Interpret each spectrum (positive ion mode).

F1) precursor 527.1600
strong (>30%): 365.106 [C12H22NaO11+] 527.159 [precursor]
medium (5-30%): 158.012 184.045 185.043 [C6H10NaO5+] 200.023 202.056 203.053 [C6H12NaO6+] 225.072 241.050 [C14H9O4+] 244.083 260.043 305.084 [C10H18NaO9+] 347.095 [C12H20NaO10+] 366.109
weak (<5%): 82.945 164.030 348.099
What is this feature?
Ion formula C18H32NaO16+; adduct and structure open. (p = 1.00). Elutes at 0.3 min.

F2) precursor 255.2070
strong (>30%): 255.207 [precursor]
medium (5-30%): 58.066 [C3H8N+] 87.044 [C4H7O2+] 89.060 116.071 [C5H10NO2+] 123.117 [C9H15+] 124.076 [C7H10NO+] 133.086 140.144 [C9H18N+] 182.118 [C10H16NO2+ loss of C4H11N] 195.113 238.181 [C14H24NO2+ loss of NH3] 239.149
weak (<5%): 69.070 [C5H9+] 105.033 [C7H5O+] 149.060 163.076 175.097
Identity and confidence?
Ion formula C14H27N2O2+; adduct and structure open. (p = 0.97). Elutes at 0.5 min.

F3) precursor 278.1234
strong (>30%): 86.060 [C4H8NO+] 123.044 [C7H7O2+] 132.066 [C5H10NO3+] 149.024 [C8H5O3+]
medium (5-30%): 57.070 [C4H9+] 73.029 [C3H5O2+] 81.070 [C6H9+] 87.044 [C4H7O2+] 88.039 [C3H6NO2+] 101.060 [C5H9O2+] 195.102 207.054 213.924 232.119 [C10H18NO5+ loss of CH2O2] 233.070 235.170 259.115 278.123 [precursor]
Annotation?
Ion C11H20NO7+, likely [M+H]+ of C11H19NO7; structure open. (p = 0.91). Elutes at 0.7 min.

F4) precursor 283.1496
strong (>30%): 283.151 [precursor]
medium (5-30%): 89.060 [C4H9O2+] 133.086 [C6H13O3+] 265.140 [C10H21N2O6+ loss of H2O]
weak (<5%): 73.029 [C3H5O2+] 84.045 [C4H6NO+] 86.097 [C5H12N+] 99.044 [C5H7O2+] 109.065 [C7H9O+] 132.102 [C6H14NO2+] 177.113 [C8H17O4+] 183.101 197.129 225.109 [C7H17N2O6+ loss of C3H6O] 239.149 243.134 247.142 266.143
What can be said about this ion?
Formula only (level 4): C10H22N2O7, [M+H]+. Elutes at 1.8 min.

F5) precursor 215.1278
strong (>30%): 109.101 [C8H13+] 123.081 [C8H11O+ loss of C3H8O3] 133.101 [C10H13+ loss of CH6O4] 151.076 151.112 [C10H15O+ loss of CH2O2 + H2O] 215.128 [precursor]
medium (5-30%): 67.055 [C5H7+] 81.070 [C6H9+] 91.054 [C7H7+] 95.086 [C7H11+] 105.070 [C8H9+] 107.086 [C8H11+] 134.105 152.115 161.096 [C11H13O+ loss of 3 H2O] 169.122 [C10H17O2+ loss of CH2O2] 179.107 [C11H15O2+ loss of 2 H2O] 197.117
Annotation?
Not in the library, but it fragments like FA 12:2;O2 offset by -14.0157 = -CH2. Ion C11H19O4+, neutral C11H18O4. The link is tentative. Elutes at 2.3 min.

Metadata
Organism: Homo sapiens
MS platform: Q Exactive
Sample: extract: ethanol-water (9:1); material: feces; time: day 3; method: C18 reverse phase, positive ESI, Q Exactive
Keywords: SEED, untargeted metabolomics, fecal
Repository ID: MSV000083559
